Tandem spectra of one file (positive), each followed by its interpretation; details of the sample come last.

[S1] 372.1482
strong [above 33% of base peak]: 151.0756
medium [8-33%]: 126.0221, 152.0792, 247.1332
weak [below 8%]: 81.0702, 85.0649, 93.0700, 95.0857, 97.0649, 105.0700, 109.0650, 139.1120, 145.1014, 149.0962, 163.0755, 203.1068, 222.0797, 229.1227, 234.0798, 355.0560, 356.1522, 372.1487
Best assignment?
Ion C17H26NO6S+, likely [M+H]+ of C17H25NO6S; structure open. Class: Benzopyrans. Estimated probability 0.93. Observed at 2.9 min.
Peak formulas, by exact mass: m/z 81.0702 C6H9+; m/z 85.0649 C5H9O+; m/z 93.0700 C7H9+; m/z 95.0857 C7H11+; m/z 126.0221 C2H8NO3S+; m/z 149.0962 C10H13O+; m/z 151.0756 C9H11O2+; m/z 163.0755 C10H11O2+; m/z 222.0797 C8H16NO4S+; m/z 229.1227 C15H17O2+; m/z 234.0798 C9H16NO4S+; m/z 247.1332 C15H19O3+; m/z 372.1487 C17H26NO6S+ (precursor)
Ranked candidates for C17H25NO6S [M+H]+: Cc1c(O)cc2c(c1C)OC(C)(CCC(=O)NCCS(=O)(=O)O)CC2 (in silico), p=0.20; not listed, p=0.80

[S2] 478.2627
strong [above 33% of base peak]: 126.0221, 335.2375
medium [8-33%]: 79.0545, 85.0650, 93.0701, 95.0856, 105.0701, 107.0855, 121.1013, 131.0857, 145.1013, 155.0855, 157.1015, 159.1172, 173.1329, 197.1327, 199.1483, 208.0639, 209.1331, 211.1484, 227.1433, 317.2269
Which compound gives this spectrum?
The ion is C26H40NO5S+. Estimated probability 0.99. Observed at 3.0 min.
Peak formulas, by exact mass: m/z 79.0545 C6H7+; m/z 85.0650 C5H9O+; m/z 93.0701 C7H9+; m/z 95.0856 C7H11+; m/z 105.0701 C8H9+; m/z 107.0855 C8H11+; m/z 121.1013 C9H13+; m/z 126.0221 C2H8NO3S+; m/z 131.0857 C10H11+; m/z 145.1013 C11H13+; m/z 155.0855 C12H11+; m/z 157.1015 C12H13+; m/z 159.1172 C12H15+; m/z 173.1329 C13H17+; m/z 197.1327 C15H17+; m/z 199.1483 C15H19+; m/z 208.0639 C7H14NO4S+; m/z 209.1331 C16H17+; m/z 211.1484 C16H19+; m/z 227.1433 C16H19O+; m/z 317.2269 C24H29+; m/z 335.2375 C24H31O+

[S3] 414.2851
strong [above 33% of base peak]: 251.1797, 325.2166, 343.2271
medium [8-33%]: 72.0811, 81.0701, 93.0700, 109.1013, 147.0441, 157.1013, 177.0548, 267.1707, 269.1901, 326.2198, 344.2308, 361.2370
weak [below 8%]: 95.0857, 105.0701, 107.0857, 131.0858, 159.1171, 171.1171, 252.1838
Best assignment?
Ion C22H40NO6+, likely [M+NH4]+ of C22H36O6; structure open. Class: Steroids and steroid derivatives. Estimated probability 0.90. Observed at 3.0 min.
Peak formulas, by exact mass: m/z 81.0701 C6H9+; m/z 93.0700 C7H9+; m/z 95.0857 C7H11+; m/z 105.0701 C8H9+; m/z 107.0857 C8H11+; m/z 109.1013 C8H13+; m/z 131.0858 C10H11+; m/z 147.0441 C9H7O2+; m/z 157.1013 C12H13+; m/z 159.1171 C12H15+; m/z 171.1171 C13H15+; m/z 177.0548 C10H9O3+; m/z 251.1797 C19H23+; m/z 269.1901 C19H25O+; m/z 325.2166 C22H29O2+ (H11NO4 lost); m/z 343.2271 C22H31O3+ (H9NO3 lost); m/z 361.2370 C22H33O4+ (2 H2O + NH3 lost)

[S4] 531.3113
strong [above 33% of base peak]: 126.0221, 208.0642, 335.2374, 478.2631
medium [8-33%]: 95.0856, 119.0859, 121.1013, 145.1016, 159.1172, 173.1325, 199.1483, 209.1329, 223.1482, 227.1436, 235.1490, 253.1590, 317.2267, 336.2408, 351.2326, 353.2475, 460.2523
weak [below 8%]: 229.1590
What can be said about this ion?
Ion formula probably C26H47N2O7S+. Class: Steroids and steroid derivatives. Estimated probability 0.67. Observed at 3.0 min.
Peak formulas, by exact mass: m/z 95.0856 C7H11+; m/z 119.0859 C9H11+; m/z 121.1013 C9H13+; m/z 126.0221 C2H8NO3S+; m/z 145.1016 C11H13+; m/z 159.1172 C12H15+; m/z 173.1325 C13H17+; m/z 199.1483 C15H19+; m/z 208.0642 C7H14NO4S+; m/z 227.1436 C16H19O+; m/z 229.1590 C16H21O+; m/z 235.1490 C18H19+; m/z 460.2523 C26H38NO4S+ (H9NO3 lost); m/z 478.2631 C26H40NO5S+ (2 H2O + NH3 lost)
Ranked candidates for C26H43NO7S [M+NH4]+: CC(CCC(=O)NCCS(=O)(=O)O)C1CCC2C3C(=O)C(O)C4CC(O)CCC4(C)C3CCC12C (in silico), p=0.14; not listed, p=0.86

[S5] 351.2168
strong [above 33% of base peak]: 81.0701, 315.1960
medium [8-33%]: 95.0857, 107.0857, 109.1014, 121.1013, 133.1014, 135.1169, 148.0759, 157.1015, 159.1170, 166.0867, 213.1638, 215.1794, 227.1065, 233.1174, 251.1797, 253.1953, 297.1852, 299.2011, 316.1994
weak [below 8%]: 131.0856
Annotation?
The ion is C20H31O5+. Estimated probability 1.00. Observed at 3.1 min.
Peak formulas, by exact mass: m/z 81.0701 C6H9+; m/z 95.0857 C7H11+; m/z 107.0857 C8H11+; m/z 109.1014 C8H13+; m/z 121.1013 C9H13+; m/z 131.0856 C10H11+; m/z 133.1014 C10H13+; m/z 135.1169 C10H15+; m/z 157.1015 C12H13+; m/z 159.1170 C12H15+; m/z 213.1638 C16H21+; m/z 215.1794 C16H23+; m/z 233.1174 C14H17O3+; m/z 251.1797 C19H23+; m/z 253.1953 C19H25+ (CH6O5 lost); m/z 297.1852 C20H25O2+ (3 H2O lost); m/z 315.1960 C20H27O3+ (2 H2O lost)

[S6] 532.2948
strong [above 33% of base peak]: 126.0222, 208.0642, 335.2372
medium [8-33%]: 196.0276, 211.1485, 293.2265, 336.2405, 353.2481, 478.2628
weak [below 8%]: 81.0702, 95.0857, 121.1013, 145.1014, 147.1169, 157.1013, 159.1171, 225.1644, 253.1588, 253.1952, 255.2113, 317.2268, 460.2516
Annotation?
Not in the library, but it fragments like Taurocholic acid (CC(CCC(O)=NCCS(=O)(=O)O)C1CCC2C3C(O)CC4CC(O)CCC4(C)C3CC(O)C12C) offset by +15.9949 = +O. (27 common, 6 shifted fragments) That gives C26H45NO8S ([M+H]+). The scaffold is a hypothesis. Observed at 2.9 min.
Peak formulas, by exact mass: m/z 81.0702 C6H9+; m/z 95.0857 C7H11+; m/z 121.1013 C9H13+; m/z 126.0222 C2H8NO3S+; m/z 145.1014 C11H13+; m/z 147.1169 C11H15+; m/z 157.1013 C12H13+; m/z 159.1171 C12H15+; m/z 208.0642 C7H14NO4S+; m/z 211.1485 C16H19+; m/z 225.1644 C17H21+; m/z 253.1588 C18H21O+; m/z 335.2372 C24H31O+; m/z 353.2481 C24H33O2+; m/z 478.2628 C26H40NO5S+ (3 H2O lost)

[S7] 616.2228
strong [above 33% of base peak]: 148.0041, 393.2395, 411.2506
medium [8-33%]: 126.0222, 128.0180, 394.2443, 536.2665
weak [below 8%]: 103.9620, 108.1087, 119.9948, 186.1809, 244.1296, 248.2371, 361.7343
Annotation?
Ion C26H43NNaO10S2+, likely [M+Na]+ of C26H43NO10S2; structure open. Class: Steroids and steroid derivatives. Estimated probability 0.93. Observed at 3.1 min.
Peak formulas, by exact mass: m/z 103.9620 C2H2NS2+; m/z 126.0222 C2H8NO3S+; m/z 248.2371 C17H30N+; m/z 411.2506 C24H36NaO4+; m/z 536.2665 C26H43NNaO7S+ (SO3 lost)
Ranked candidates for C26H43NO10S2 [M+Na]+: CC(CCC(=O)NCCS(=O)(=O)O)C1CCC2C3C(=O)CC4CC(OS(=O)(=O)O)CCC4(C)C3CC(O)C12C (in silico), p=0.07; CC(CCC(=O)NCCS(=O)(=O)O)C1CCC2C3C(OS(=O)(=O)O)CC4CC(=O)CCC4(C)C3CC(O)C12C (in silico), p=0.04; not listed, p=0.89

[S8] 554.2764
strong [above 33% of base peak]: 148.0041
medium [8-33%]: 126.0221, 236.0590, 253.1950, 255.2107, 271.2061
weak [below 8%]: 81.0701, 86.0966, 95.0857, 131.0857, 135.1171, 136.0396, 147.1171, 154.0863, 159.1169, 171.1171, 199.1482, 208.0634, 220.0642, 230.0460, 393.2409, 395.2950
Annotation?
Ion C26H45NNaO8S+, likely [M+Na]+ of C26H45NO8S; structure open. Class: Steroids and steroid derivatives. Estimated probability 0.98. Observed at 2.9 min.
Peak formulas, by exact mass: m/z 86.0966 C5H12N+; m/z 95.0857 C7H11+; m/z 126.0221 C2H8NO3S+; m/z 135.1171 C10H15+; m/z 136.0396 C7H6NO2+; m/z 154.0863 C8H12NO2+; m/z 208.0634 C7H14NO4S+; m/z 236.0590 C8H14NO5S+; m/z 253.1950 C19H25+; m/z 255.2107 C19H27+; m/z 271.2061 C19H27O+
Ranked candidates for C26H45NO8S [M+Na]+: CC(CC(O)C(=O)NCCS(=O)(=O)O)C1CC(O)C2C3C(O)CC4CC(O)CCC4(C)C3CCC12C, p=0.05; CC(C(O)CC(=O)NCCS(=O)(=O)O)C1CCC2C3C(O)CC4CC(O)CCC4(C)C3CC(O)C12C (in silico), p=0.05; CC(CC(O)C(=O)NCCS(=O)(=O)O)C1C(O)CC2C3C(O)CC4CC(O)CCC4(C)C3CCC21C (in silico), p=0.04; not listed, p=0.86

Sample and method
Species: Mus musculus
MS platform: Q Exactive
Run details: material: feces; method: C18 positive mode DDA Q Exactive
Project: Maternal Infant Mouse Antibiotics
Accession: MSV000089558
